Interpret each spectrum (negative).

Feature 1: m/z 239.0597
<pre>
[74.9905,687] "C2H3OS-"
[91.0218,664] "C3H7OS-"
[93.0011,389] "C2H5O2S-"
[149.0092,222] "C4H5O6- loss of C4H10S"
[206.9967,42]
[223.0280,999] "C7H11O6S- loss of CH4"
</pre>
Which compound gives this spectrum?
Formula only (level 4): C8H16O6S, [M-H]-. RT 1.1 min. Energy setting: 35.

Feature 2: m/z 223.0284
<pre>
[59.9669,65]
[74.9904,999] "C2H3OS-"
[93.0010,502] "C2H5O2S-"
[149.0092,401] "C4H5O6- loss of C3H6S"
[206.9967,60] "C6H7O6S- loss of CH4"
[223.0280,783] "C7H11O6S- precursor"
</pre>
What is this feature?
Level 4: C7H11O6S-. May be an in-source fragment of scan 1. RT 1.1 min. Energy setting: 35.

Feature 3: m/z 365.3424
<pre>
[59.0137,107] "C2H3O2-"
[96.9599,12]
[123.9986,18]
[283.2635,240] "C18H35O2- loss of C6H10"
[284.2672,15]
[365.3416,999] "C24H45O2- precursor"
</pre>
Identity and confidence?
Likely formula C24H46O2 ([M-H]-, ion C24H45O2-). RT 1.1 min. Energy setting: 35.

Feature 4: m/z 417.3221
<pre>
[59.0136,999] "C2H3O2-"
[60.0169,148]
[61.0178,147]
</pre>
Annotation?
Ion formula C23H45O6-; adduct and structure open. RT 1.1 min. Energy setting: 35.

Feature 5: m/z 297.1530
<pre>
[79.9571,40]
[149.0092,323]
[183.0117,999] "C8H7O3S-"
[184.0195,242] "C8H8O3S-•"
[197.0274,95] "C9H9O3S-"
[198.0352,46]
[297.1525,953] "C16H25O3S- precursor"
</pre>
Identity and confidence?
Likely formula C16H26O3S ([M-H]-, ion C16H25O3S-). Likely class: Benzene and substituted derivatives. RT 1.1 min. Energy setting: 35.

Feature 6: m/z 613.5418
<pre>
[255.2325,999] "C16H31O2-"
[256.2358,67]
[283.2636,102] "C18H35O2-"
</pre>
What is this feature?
Ion formula C37H73O6-; adduct and structure open. RT 1.1 min. Energy setting: 35.

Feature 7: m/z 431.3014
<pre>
[59.0136,999] "C2H3O2-"
</pre>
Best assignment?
Ion formula C23H43O7-; adduct and structure open. Likely class: Fatty Acyls. RT 1.1 min. Energy setting: 35.

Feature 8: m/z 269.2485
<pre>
[57.0343,247] "C3H5O-"
[59.0135,268] "C2H3O2-"
[62.9639,70]
[71.0500,125] "C4H7O-"
[79.9570,39]
[81.0342,35] "C5H5O-"
[83.0500,208] "C5H7O-"
[85.0657,31] "C5H9O-"
[87.0176,23]
[91.8578,26]
[97.0656,162] "C6H9O-"
[99.0812,66] "C6H11O-"
[101.0602,42] "C5H9O2-"
[111.0812,61] "C7H11O-"
[113.0969,51] "C7H13O-"
[116.9957,22]
[120.9381,21]
[125.0970,58] "C8H13O-"
[127.1124,43] "C8H15O-"
[129.0553,40]
[135.0446,99]
[139.1127,53] "C9H15O-"
[141.1284,24] "C9H17O-"
[153.1283,30] "C10H17O-"
[155.9884,64]
[169.1598,30] "C11H21O-"
[181.1595,34] "C12H21O- loss of C5H12O"
[183.0121,60]
[197.0273,132]
[197.1909,49] "C13H25O- loss of C4H8O"
[198.0352,59]
[205.1226,25]
[225.2220,148] "C15H29O- loss of C2H4O"
[251.2005,49]
[269.2481,999] "C17H33O2- precursor"
</pre>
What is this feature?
Likely formula C17H34O2 ([M-H]-, ion C17H33O2-). RT 1.1 min. Energy setting: 35.

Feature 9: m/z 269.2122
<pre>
[57.0343,99] "C3H5O-"
[59.0135,114] "C2H3O2-"
[62.9638,27]
[71.0136,15] "C3H3O2-"
[71.0499,58] "C4H7O-"
[72.9928,9] "C2HO3-"
[73.0292,10] "C3H5O2-"
[79.9569,8]
[81.0344,13] "C5H5O-"
[83.0499,71] "C5H7O-"
[85.0656,11] "C5H9O-"
[95.0497,8] "C6H7O-"
[97.0656,48] "C6H9O-"
[99.0447,8] "C5H7O2-"
[99.0812,21] "C6H11O-"
[111.0812,18] "C7H11O-"
[113.0969,18] "C7H13O-"
[120.0208,7]
[125.0969,15] "C8H13O-"
[127.1124,18] "C8H15O-"
[129.0555,9] "C6H9O3-"
[135.0446,30]
[139.1125,9] "C9H15O-"
[141.1282,11] "C9H17O-"
[155.9882,14]
[183.0117,19]
[184.0199,9]
[195.1747,7] "C13H23O- loss of C3H6O2"
[197.0276,36]
[197.1906,14] "C13H25O- loss of C3H4O2"
[198.0353,17]
[205.1230,9]
[209.1902,7] "C14H25O- loss of C2H4O2"
[225.2220,60] "C15H29O- loss of CO2"
[251.2014,15] "C16H27O2- loss of H2O"
[269.2116,999] "C16H29O3- precursor"
</pre>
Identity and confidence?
Likely formula C16H30O3 ([M-H]-, ion C16H29O3-). Likely class: Fatty Acyls. RT 1.2 min. Energy setting: 35.

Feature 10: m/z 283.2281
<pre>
[57.0343,229] "C3H5O-"
[59.0135,295] "C2H3O2-"
[71.0501,89] "C4H7O-"
[83.0500,122] "C5H7O-"
[97.0654,81] "C6H9O-"
[183.0116,132]
[283.2271,999] "C17H31O3- precursor"
</pre>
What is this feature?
Ion formula C17H31O3-; adduct and structure open. RT 1.2 min. Energy setting: 35.

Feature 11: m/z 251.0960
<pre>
[76.9700,512] "CHO2S-"
[79.9571,672]
[120.9597,999] "C2HO4S-"
[251.0953,165] "C10H19O5S- precursor"
</pre>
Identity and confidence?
Likely formula C10H20O5S ([M-H]-, ion C10H19O5S-). Likely class: Organic sulfonic acids and derivatives. RT 1.2 min. Energy setting: 35.
Candidates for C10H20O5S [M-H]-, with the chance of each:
- 2-octoxy-2-oxoethanesulfonic acid, CCCCCCCCOC(=O)CS(=O)(=O)O: 47%
- 2-(6-methylheptoxy)-2-oxoethanesulfonic acid, CC(C)CCCCCOC(=O)CS(=O)(=O)O: 6%
- CCCCC(CC)COC(=O)CS(=O)(=O)O (in silico): 5%
- not listed: 42%

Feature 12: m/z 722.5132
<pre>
[78.9589,90] "O3P-"
[140.0116,59] "C2H7NO4P-"
[196.0377,54] "C5H11NO5P-"
[239.2378,44] "C16H31O-"
[259.2427,76] "C19H31-"
[303.2326,999] "C20H31O2-"
[304.2359,48]
[418.2726,49] "C21H41NO5P-"
[436.2829,138] "C21H43NO6P-"
[722.5118,138] "C41H73NO7P- precursor"
</pre>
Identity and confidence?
Likely formula C41H74NO7P ([M-H]-, ion C41H73NO7P-). Likely class: Glycerophospholipids. RT 1.2 min. Energy setting: 35.

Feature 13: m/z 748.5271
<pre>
[78.9589,231] "O3P-"
[140.0116,124] "C2H7NO4P-"
[152.9956,55] "C3H6O5P-"
[196.0376,110] "C5H11NO5P-"
[227.2013,111] "C14H27O2-"
[239.2377,56] "C16H31O-"
[255.2325,151] "C16H31O2-"
[256.2359,78]
[259.2425,49] "C19H31-"
[281.2479,303] "C18H33O2-"
[282.2513,211]
[285.2581,91] "C21H33-"
[303.2325,704] "C20H31O2-"
[327.2326,63] "C22H31O2-"
[328.2361,47]
[329.2480,999] "C22H33O2-"
[330.2514,52]
[418.2723,67] "C21H41NO5P-"
[436.2827,166] "C21H43NO6P-"
[462.2986,92] "C23H45NO6P-"
[748.5247,361] "C43H75NO7P- precursor"
</pre>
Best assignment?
Likely formula C43H76NO7P ([M-H]-, ion C43H75NO7P-). Likely class: Glycerophospholipids. RT 1.2 min. Energy setting: 35.

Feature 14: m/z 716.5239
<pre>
[78.9589,62] "O3P-"
[140.0116,57] "C2H7NO4P-"
[196.0376,41] "C5H11NO5P-"
[227.2014,51] "C14H27O2-"
[253.2169,551] "C16H29O2-"
[254.2203,41]
[255.2325,727] "C16H31O2-"
[281.2479,999] "C18H33O2-"
[282.2513,59]
[283.2635,119] "C18H35O2-"
[716.5221,151] "C39H75NO8P- precursor"
</pre>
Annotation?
phosphatidylethanolamine; PE 16:0_18:1; C39H76NO8P; [M-H]-. RT 1.2 min. Energy setting: 35.

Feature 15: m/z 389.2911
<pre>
[59.0135,999] "C2H3O2-"
</pre>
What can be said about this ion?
Ion formula C21H41O6-; adduct and structure open. RT 1.3 min. Energy setting: 35.

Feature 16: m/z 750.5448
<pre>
[78.9589,203] "O3P-"
[140.0115,111] "C2H7NO4P-"
[196.0376,80] "C5H11NO5P-"
[227.2012,171] "C14H27O2-"
[259.2424,79] "C19H31-"
[267.2686,46] "C18H35O-"
[303.2324,999] "C20H31O2-"
[304.2359,67]
[305.2480,63] "C20H33O2-"
[329.2480,75] "C22H33O2-"
[331.2635,590] "C22H35O2-"
[436.2826,65] "C21H43NO6P-"
[446.3035,58] "C23H45NO5P-"
[464.3138,135] "C23H47NO6P-"
[750.5414,292] "C43H77NO7P- precursor"
</pre>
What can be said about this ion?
Likely formula C43H78NO7P ([M-H]-, ion C43H77NO7P-). Likely class: Glycerophospholipids. RT 1.3 min. Energy setting: 35.

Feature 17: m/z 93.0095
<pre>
[41.9982,83]
[64.0064,625] "C3N2-•"
[65.0142,999] "C3HN2- loss of CO"
[65.9983,347] "C3NO- loss of HCN"
[93.0091,966] "C4HN2O- precursor"
</pre>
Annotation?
Likely formula C4H2N2O ([M-H]-, ion C4HN2O-). RT 1.4 min. Energy setting: 35.
Candidates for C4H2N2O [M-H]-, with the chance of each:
- 2-(hydroxymethylidene)propanedinitrile, N#CC(C#N)=CO: 50%
- not listed: 50%

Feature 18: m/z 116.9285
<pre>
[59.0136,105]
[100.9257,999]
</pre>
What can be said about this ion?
Unassigned. RT 1.4 min. Energy setting: 35.

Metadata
Source: Homo sapiens
Acquired on: Thermo Orbitrap Fusion Lumos Tribrid
Study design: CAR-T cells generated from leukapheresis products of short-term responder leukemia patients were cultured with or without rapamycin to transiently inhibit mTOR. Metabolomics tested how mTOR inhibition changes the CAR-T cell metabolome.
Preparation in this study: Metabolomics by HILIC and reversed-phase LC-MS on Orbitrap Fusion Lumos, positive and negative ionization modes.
Run details: method: HILIC negative mode; material: CAR-T cells; health: leukemia, short-term responder to CD19 CAR T therapy; treatment: untreated control
Data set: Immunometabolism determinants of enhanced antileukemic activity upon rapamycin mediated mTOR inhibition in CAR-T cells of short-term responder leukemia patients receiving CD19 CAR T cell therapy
